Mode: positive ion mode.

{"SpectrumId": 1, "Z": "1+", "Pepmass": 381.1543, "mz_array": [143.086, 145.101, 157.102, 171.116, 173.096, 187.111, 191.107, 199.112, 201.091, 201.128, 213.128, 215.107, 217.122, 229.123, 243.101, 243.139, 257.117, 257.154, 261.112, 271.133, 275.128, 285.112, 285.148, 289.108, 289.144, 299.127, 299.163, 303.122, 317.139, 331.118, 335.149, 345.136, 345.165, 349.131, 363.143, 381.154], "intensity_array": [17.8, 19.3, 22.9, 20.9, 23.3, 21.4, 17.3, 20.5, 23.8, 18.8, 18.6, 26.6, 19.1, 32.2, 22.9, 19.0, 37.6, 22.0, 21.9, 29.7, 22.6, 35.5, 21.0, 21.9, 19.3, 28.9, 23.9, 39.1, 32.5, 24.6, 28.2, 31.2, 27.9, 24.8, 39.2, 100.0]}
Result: C19H25O8+; most likely C19H24O8 as [M+H]+. No structure assigned. (p = 0.93). RT = 347 s.
Peak assignments: m/z 143.086 C11H11+; m/z 145.101 C11H13+; m/z 157.102 C12H13+; m/z 171.116 C13H15+; m/z 173.096 C12H13O+; m/z 187.111 C13H15O+; m/z 191.107 C12H15O2+; m/z 199.112 C14H15O+; m/z 201.091 C13H13O2+; m/z 201.128 C14H17O+; m/z 213.128 C15H17O+; m/z 215.107 C14H15O2+; m/z 217.122 C14H17O2+; m/z 229.123 C15H17O2+; m/z 243.101 C15H15O3+; m/z 257.117 C16H17O3+; m/z 257.154 C17H21O2+; m/z 261.112 C15H17O4+; m/z 271.133 C17H19O3+; m/z 275.128 C16H19O4+; m/z 285.112 C17H17O4+ (loss of C2H8O4); m/z 285.148 C18H21O3+ (loss of CH4O5); m/z 289.108 C16H17O5+ (loss of C3H8O3); m/z 289.144 C17H21O4+ (loss of C2H4O4); m/z 299.127 C18H19O4+ (loss of CH6O4); m/z 303.122 C17H19O5+ (loss of C2H6O3); m/z 317.139 C18H21O5+ (loss of CH2O2 + H2O); m/z 331.118 C18H19O6+ (loss of CH6O2); m/z 335.149 C18H23O6+ (loss of CH2O2); m/z 363.143 C19H23O7+ (loss of H2O); m/z 381.154 C19H25O8+ (precursor)

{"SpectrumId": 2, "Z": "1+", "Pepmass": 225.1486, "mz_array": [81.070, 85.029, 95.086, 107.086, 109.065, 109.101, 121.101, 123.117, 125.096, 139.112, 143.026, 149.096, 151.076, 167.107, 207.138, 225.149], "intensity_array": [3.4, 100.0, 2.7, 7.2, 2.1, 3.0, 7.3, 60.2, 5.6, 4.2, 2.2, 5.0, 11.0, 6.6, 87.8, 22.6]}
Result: C13H21O3+; most likely C13H20O3 as [M+H]+. No structure assigned. (p = 0.96). RT = 353 s.
Peak assignments: m/z 85.029 C4H5O2+; m/z 107.086 C8H11+; m/z 121.101 C9H13+; m/z 123.117 C9H15+; m/z 125.096 C8H13O+; m/z 139.112 C9H15O+ (loss of C4H6O2); m/z 149.096 C10H13O+ (loss of C3H8O2); m/z 151.076 C9H11O2+ (loss of C4H10O); m/z 167.107 C10H15O2+ (loss of C3H6O); m/z 207.138 C13H19O2+ (loss of H2O); m/z 225.149 C13H21O3+ (precursor)

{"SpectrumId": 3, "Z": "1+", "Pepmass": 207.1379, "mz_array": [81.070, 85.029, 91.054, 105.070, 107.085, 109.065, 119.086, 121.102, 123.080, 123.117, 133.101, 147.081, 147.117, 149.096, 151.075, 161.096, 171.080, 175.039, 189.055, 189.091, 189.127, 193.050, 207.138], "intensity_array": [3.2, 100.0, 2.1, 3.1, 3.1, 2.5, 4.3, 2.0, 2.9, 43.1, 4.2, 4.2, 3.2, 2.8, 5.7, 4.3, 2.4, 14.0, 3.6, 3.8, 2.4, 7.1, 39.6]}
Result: Ion formula C13H19O2+; adduct and structure open. (p = 1.00). RT = 353 s.
Peak assignments: m/z 85.029 C4H5O2+; m/z 119.086 C9H11+ (loss of C4H8O2); m/z 123.117 C9H15+ (loss of C4H4O2); m/z 133.101 C10H13+ (loss of C3H6O2); m/z 147.081 C10H11O+ (loss of C3H8O); m/z 151.075 C9H11O2+ (loss of C4H8); m/z 161.096 C11H13O+ (loss of C2H6O); m/z 207.138 C13H19O2+ (precursor)

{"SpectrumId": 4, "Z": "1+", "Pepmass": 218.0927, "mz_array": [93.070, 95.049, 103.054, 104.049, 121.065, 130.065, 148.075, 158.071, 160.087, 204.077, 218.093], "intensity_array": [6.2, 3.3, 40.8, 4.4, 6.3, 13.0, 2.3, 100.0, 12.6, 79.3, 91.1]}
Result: C11H12N3O2+; most likely C11H11N3O2 as [M+H]+. No structure assigned. Class: Diazanaphthalenes. (p = 0.96). RT = 356 s.
Peak assignments: m/z 93.070 C7H9+; m/z 103.054 C8H7+; m/z 104.049 C7H6N+; m/z 121.065 C8H9O+ (loss of C3H3N3O); m/z 130.065 C9H8N+ (loss of C2H4N2O2); m/z 158.071 C9H8N3+ (loss of C2H4O2); m/z 160.087 C9H10N3+ (loss of C2H2O2); m/z 204.077 C10H10N3O2+ (loss of CH2); m/z 218.093 C11H12N3O2+ (precursor)
Candidates for C11H11N3O2 [M+H]+, with the chance of each: 0.14 COC(=O)c1nnc2cc(C)c(C)cc2n1 (in silico); 0.86 other

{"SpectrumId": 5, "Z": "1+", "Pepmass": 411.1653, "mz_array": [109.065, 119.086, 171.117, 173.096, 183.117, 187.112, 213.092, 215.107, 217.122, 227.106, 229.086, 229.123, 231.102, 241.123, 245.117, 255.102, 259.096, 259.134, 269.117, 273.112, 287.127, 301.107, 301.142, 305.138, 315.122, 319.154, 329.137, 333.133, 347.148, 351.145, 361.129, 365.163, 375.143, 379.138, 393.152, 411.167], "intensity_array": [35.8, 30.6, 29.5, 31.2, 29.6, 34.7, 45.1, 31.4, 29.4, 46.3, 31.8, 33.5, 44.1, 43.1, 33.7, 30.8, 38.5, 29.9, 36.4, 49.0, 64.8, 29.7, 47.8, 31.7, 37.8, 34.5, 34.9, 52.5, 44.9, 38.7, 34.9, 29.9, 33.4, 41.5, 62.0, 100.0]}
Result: C20H27O9+; most likely C20H26O9 as [M+H]+. No structure assigned. (p = 0.92). RT = 357 s.
Peak assignments: m/z 109.065 C7H9O+; m/z 119.086 C9H11+; m/z 171.117 C13H15+; m/z 173.096 C12H13O+; m/z 183.117 C14H15+; m/z 187.112 C13H15O+; m/z 215.107 C14H15O2+; m/z 217.122 C14H17O2+; m/z 227.106 C15H15O2+; m/z 229.086 C14H13O3+; m/z 229.123 C15H17O2+; m/z 231.102 C14H15O3+; m/z 241.123 C16H17O2+; m/z 245.117 C15H17O3+; m/z 259.096 C15H15O4+; m/z 259.134 C16H19O3+; m/z 269.117 C17H17O3+; m/z 273.112 C16H17O4+; m/z 287.127 C17H19O4+; m/z 301.107 C17H17O5+; m/z 305.138 C17H21O5+; m/z 315.122 C18H19O5+ (loss of C2H8O4); m/z 319.154 C18H23O5+ (loss of C2H4O4); m/z 329.137 C19H21O5+ (loss of CH6O4); m/z 333.133 C18H21O6+ (loss of C2H6O3); m/z 347.148 C19H23O6+ (loss of CH2O2 + H2O); m/z 351.145 C18H23O7+ (loss of C2H4O2); m/z 361.129 C19H21O7+ (loss of CH6O2); m/z 379.138 C19H23O8+ (loss of CH4O); m/z 411.167 C20H27O9+ (precursor)

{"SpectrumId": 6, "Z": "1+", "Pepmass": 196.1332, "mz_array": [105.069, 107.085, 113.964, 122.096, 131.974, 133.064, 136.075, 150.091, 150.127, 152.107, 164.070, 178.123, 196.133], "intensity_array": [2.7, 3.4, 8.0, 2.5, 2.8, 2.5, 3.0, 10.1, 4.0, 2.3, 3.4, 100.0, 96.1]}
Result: Ion formula C11H18NO2+; adduct and structure open. (p = 1.00). RT = 359 s.
Peak assignments: m/z 150.091 C9H12NO+ (loss of C2H6O); m/z 178.123 C11H16NO+ (loss of H2O); m/z 196.133 C11H18NO2+ (precursor)

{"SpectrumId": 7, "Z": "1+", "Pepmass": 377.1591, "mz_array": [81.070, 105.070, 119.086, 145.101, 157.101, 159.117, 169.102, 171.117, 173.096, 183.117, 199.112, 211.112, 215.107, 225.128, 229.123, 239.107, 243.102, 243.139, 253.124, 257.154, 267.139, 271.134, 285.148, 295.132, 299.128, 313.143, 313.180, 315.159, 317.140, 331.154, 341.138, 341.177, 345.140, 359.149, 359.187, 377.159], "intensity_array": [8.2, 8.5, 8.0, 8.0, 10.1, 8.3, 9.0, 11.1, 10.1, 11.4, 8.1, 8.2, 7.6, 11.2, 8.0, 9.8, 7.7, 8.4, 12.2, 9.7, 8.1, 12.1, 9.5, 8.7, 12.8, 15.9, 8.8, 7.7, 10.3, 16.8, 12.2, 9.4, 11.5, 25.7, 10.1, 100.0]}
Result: Ion formula C20H25O7+; adduct and structure open. (p = 1.00). RT = 361 s.
Peak assignments: m/z 81.070 C6H9+; m/z 105.070 C8H9+; m/z 119.086 C9H11+; m/z 145.101 C11H13+; m/z 157.101 C12H13+; m/z 159.117 C12H15+; m/z 169.102 C13H13+; m/z 171.117 C13H15+; m/z 173.096 C12H13O+; m/z 183.117 C14H15+; m/z 199.112 C14H15O+; m/z 211.112 C15H15O+; m/z 215.107 C14H15O2+; m/z 225.128 C16H17O+; m/z 229.123 C15H17O2+; m/z 239.107 C16H15O2+; m/z 243.102 C15H15O3+; m/z 243.139 C16H19O2+; m/z 257.154 C17H21O2+; m/z 267.139 C18H19O2+; m/z 271.134 C17H19O3+; m/z 285.148 C18H21O3+ (loss of C2H4O4); m/z 295.132 C19H19O3+ (loss of CH6O4); m/z 299.128 C18H19O4+ (loss of C2H6O3); m/z 313.143 C19H21O4+ (loss of CH2O2 + H2O); m/z 315.159 C19H23O4+ (loss of CH2O3); m/z 331.154 C19H23O5+ (loss of CH2O2); m/z 341.138 C20H21O5+ (loss of 2 H2O); m/z 359.149 C20H23O6+ (loss of H2O); m/z 377.159 C20H25O7+ (precursor)

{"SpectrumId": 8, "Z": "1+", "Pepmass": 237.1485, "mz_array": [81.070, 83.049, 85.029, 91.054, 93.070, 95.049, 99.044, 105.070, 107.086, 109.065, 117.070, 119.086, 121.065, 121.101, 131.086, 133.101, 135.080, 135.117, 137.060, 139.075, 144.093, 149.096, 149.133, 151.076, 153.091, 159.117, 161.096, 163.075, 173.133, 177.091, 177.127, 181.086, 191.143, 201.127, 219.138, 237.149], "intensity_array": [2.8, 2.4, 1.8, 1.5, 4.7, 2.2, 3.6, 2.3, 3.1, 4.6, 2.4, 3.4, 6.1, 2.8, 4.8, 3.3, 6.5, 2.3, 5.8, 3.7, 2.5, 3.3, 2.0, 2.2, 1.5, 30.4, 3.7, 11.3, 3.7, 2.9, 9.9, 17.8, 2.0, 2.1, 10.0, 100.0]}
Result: C14H21O3+; most likely C14H20O3 as [M+H]+. No structure assigned. (p = 0.90). RT = 362 s.
Peak assignments: m/z 81.070 C6H9+; m/z 83.049 C5H7O+; m/z 85.029 C4H5O2+; m/z 91.054 C7H7+; m/z 93.070 C7H9+; m/z 95.049 C6H7O+; m/z 99.044 C5H7O2+; m/z 105.070 C8H9+; m/z 107.086 C8H11+; m/z 109.065 C7H9O+; m/z 117.070 C9H9+; m/z 119.086 C9H11+; m/z 121.065 C8H9O+; m/z 121.101 C9H13+; m/z 131.086 C10H11+; m/z 133.101 C10H13+; m/z 135.080 C9H11O+; m/z 135.117 C10H15+; m/z 137.060 C8H9O2+; m/z 139.075 C8H11O2+ (loss of C6H10O); m/z 149.096 C10H13O+ (loss of C4H8O2); m/z 149.133 C11H17+ (loss of C3H4O3); m/z 151.076 C9H11O2+ (loss of C5H10O); m/z 153.091 C9H13O2+ (loss of C5H8O); m/z 159.117 C12H15+ (loss of C2H6O3); m/z 161.096 C11H13O+ (loss of C3H8O2); m/z 163.075 C10H11O2+ (loss of C4H10O); m/z 173.133 C13H17+ (loss of CH2O2 + H2O); m/z 177.091 C11H13O2+ (loss of C3H8O); m/z 177.127 C12H17O+ (loss of C2H4O2); m/z 181.086 C10H13O3+ (loss of C4H8); m/z 191.143 C13H19O+ (loss of CH2O2); m/z 201.127 C14H17O+ (loss of 2 H2O); m/z 219.138 C14H19O2+ (loss of H2O); m/z 237.149 C14H21O3+ (precursor)

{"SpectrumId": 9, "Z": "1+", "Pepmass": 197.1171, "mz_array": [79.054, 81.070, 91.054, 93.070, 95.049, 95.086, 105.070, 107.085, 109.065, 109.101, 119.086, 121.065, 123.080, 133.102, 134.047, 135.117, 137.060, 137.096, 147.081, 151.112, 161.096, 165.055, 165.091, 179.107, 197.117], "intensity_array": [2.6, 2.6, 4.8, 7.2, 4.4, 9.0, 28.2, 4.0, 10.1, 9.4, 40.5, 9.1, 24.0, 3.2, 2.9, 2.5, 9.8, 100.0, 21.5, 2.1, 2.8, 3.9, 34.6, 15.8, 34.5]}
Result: Ion formula C11H17O3+; adduct and structure open. (p = 1.00). RT = 364 s.
Peak assignments: m/z 91.054 C7H7+; m/z 93.070 C7H9+; m/z 95.049 C6H7O+; m/z 95.086 C7H11+; m/z 105.070 C8H9+ (loss of C3H8O3); m/z 107.085 C8H11+ (loss of C3H6O3); m/z 109.065 C7H9O+ (loss of C4H8O2); m/z 109.101 C8H13+ (loss of C3H4O3); m/z 119.086 C9H11+ (loss of C2H6O3); m/z 121.065 C8H9O+ (loss of C3H8O2); m/z 123.080 C8H11O+ (loss of C3H6O2); m/z 137.060 C8H9O2+ (loss of C3H8O); m/z 137.096 C9H13O+ (loss of C2H4O2); m/z 147.081 C10H11O+ (loss of CH6O2); m/z 165.091 C10H13O2+ (loss of CH4O); m/z 179.107 C11H15O2+ (loss of H2O); m/z 197.117 C11H17O3+ (precursor)

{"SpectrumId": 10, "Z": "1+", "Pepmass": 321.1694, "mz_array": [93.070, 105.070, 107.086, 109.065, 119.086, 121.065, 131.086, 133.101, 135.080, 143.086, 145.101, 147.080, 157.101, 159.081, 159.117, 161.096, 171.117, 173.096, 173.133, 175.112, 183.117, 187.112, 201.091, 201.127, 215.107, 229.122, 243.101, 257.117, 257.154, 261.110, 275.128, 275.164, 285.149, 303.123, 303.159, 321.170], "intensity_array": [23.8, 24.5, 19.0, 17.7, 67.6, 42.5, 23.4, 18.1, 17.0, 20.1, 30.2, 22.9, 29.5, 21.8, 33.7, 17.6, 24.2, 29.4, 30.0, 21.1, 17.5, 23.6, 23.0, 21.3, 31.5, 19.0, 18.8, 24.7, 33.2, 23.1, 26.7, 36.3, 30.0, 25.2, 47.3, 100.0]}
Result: C18H25O5+; most likely C18H24O5 as [M+H]+. No structure assigned. (p = 0.80). RT = 365 s.
Peak assignments: m/z 93.070 C7H9+; m/z 105.070 C8H9+; m/z 107.086 C8H11+; m/z 109.065 C7H9O+; m/z 119.086 C9H11+; m/z 121.065 C8H9O+; m/z 131.086 C10H11+; m/z 133.101 C10H13+; m/z 135.080 C9H11O+; m/z 143.086 C11H11+; m/z 145.101 C11H13+; m/z 147.080 C10H11O+; m/z 157.101 C12H13+; m/z 159.081 C11H11O+; m/z 159.117 C12H15+; m/z 161.096 C11H13O+; m/z 171.117 C13H15+; m/z 173.096 C12H13O+; m/z 173.133 C13H17+; m/z 175.112 C12H15O+; m/z 183.117 C14H15+; m/z 187.112 C13H15O+; m/z 201.091 C13H13O2+; m/z 201.127 C14H17O+; m/z 215.107 C14H15O2+; m/z 229.122 C15H17O2+ (loss of C3H8O3); m/z 257.117 C16H17O3+ (loss of C2H8O2); m/z 257.154 C17H21O2+ (loss of CH2O2 + H2O); m/z 275.128 C16H19O4+ (loss of C2H6O); m/z 275.164 C17H23O3+ (loss of CH2O2); m/z 285.149 C18H21O3+ (loss of 2 H2O); m/z 303.159 C18H23O4+ (loss of H2O); m/z 321.170 C18H25O5+ (precursor)

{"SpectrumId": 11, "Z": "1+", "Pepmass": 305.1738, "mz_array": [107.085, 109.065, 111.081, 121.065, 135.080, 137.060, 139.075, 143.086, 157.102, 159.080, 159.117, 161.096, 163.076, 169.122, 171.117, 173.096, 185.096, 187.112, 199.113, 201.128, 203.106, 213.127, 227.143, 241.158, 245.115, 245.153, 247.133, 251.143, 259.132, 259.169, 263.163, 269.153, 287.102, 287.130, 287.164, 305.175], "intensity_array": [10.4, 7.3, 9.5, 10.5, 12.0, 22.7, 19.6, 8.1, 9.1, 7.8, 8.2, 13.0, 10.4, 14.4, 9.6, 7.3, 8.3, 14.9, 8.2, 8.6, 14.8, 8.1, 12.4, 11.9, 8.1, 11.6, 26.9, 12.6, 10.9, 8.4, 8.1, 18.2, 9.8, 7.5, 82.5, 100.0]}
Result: Level 4: C18H25O4+. RT = 365 s.
Peak assignments: m/z 107.085 C8H11+; m/z 109.065 C7H9O+; m/z 111.081 C7H11O+; m/z 121.065 C8H9O+; m/z 135.080 C9H11O+; m/z 137.060 C8H9O2+; m/z 139.075 C8H11O2+; m/z 143.086 C11H11+; m/z 157.102 C12H13+; m/z 159.080 C11H11O+; m/z 159.117 C12H15+; m/z 161.096 C11H13O+; m/z 163.076 C10H11O2+; m/z 169.122 C10H17O2+; m/z 171.117 C13H15+; m/z 173.096 C12H13O+; m/z 185.096 C13H13O+; m/z 187.112 C13H15O+; m/z 199.113 C14H15O+; m/z 201.128 C14H17O+; m/z 203.106 C13H15O2+; m/z 213.127 C15H17O+ (loss of C3H8O3); m/z 227.143 C16H19O+ (loss of C2H6O3); m/z 241.158 C17H21O+ (loss of CH2O2 + H2O); m/z 245.153 C16H21O2+ (loss of C2H4O2); m/z 247.133 C15H19O3+ (loss of C3H6O); m/z 251.143 C18H19O+ (loss of 3 H2O); m/z 259.132 C16H19O3+ (loss of C2H6O); m/z 259.169 C17H23O2+ (loss of CH2O2); m/z 269.153 C18H21O2+ (loss of 2 H2O); m/z 287.164 C18H23O3+ (loss of H2O); m/z 305.175 C18H25O4+ (precursor)

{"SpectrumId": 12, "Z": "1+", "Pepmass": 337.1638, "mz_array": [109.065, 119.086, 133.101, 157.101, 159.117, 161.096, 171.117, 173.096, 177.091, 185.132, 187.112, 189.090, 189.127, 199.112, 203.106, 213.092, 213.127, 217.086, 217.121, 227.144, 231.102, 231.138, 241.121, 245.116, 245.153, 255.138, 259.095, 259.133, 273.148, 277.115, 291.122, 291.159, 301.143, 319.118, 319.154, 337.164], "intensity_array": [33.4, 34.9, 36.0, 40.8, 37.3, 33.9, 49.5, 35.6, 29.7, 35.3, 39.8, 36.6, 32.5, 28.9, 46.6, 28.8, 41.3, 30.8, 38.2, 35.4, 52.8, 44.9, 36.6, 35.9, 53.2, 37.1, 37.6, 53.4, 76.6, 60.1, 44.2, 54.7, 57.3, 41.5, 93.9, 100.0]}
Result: C18H25O6+; most likely C18H24O6 as [M+H]+. No structure assigned. (p = 0.93). RT = 365 s.
Peak assignments: m/z 109.065 C7H9O+; m/z 119.086 C9H11+; m/z 133.101 C10H13+; m/z 157.101 C12H13+; m/z 159.117 C12H15+; m/z 161.096 C11H13O+; m/z 171.117 C13H15+; m/z 173.096 C12H13O+; m/z 177.091 C11H13O2+; m/z 185.132 C14H17+; m/z 187.112 C13H15O+; m/z 189.090 C12H13O2+; m/z 189.127 C13H17O+; m/z 199.112 C14H15O+; m/z 203.106 C13H15O2+; m/z 213.127 C15H17O+; m/z 217.086 C13H13O3+; m/z 227.144 C16H19O+; m/z 231.102 C14H15O3+; m/z 231.138 C15H19O2+; m/z 241.121 C16H17O2+ (loss of C2H8O4); m/z 245.116 C15H17O3+ (loss of C3H8O3); m/z 245.153 C16H21O2+ (loss of C2H4O4); m/z 255.138 C17H19O2+ (loss of CH6O4); m/z 259.133 C16H19O3+ (loss of C2H6O3); m/z 273.148 C17H21O3+ (loss of CH2O2 + H2O); m/z 291.122 C16H19O5+ (loss of C2H6O); m/z 291.159 C17H23O4+ (loss of CH2O2); m/z 301.143 C18H21O4+ (loss of 2 H2O); m/z 319.154 C18H23O5+ (loss of H2O); m/z 337.164 C18H25O6+ (precursor)

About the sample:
Source given for the study: environmental samples
Instrument: Q Exactive
Preparation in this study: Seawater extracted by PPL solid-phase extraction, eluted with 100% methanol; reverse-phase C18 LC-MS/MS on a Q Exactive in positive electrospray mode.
Sample metadata: latitude and longitude as deposited: 34.85 N, 121.57 W; material: seawater dissolved organic matter; extract: PPL solid-phase extraction, methanol elution; method: C18 reverse phase, positive ESI, Q Exactive
Title: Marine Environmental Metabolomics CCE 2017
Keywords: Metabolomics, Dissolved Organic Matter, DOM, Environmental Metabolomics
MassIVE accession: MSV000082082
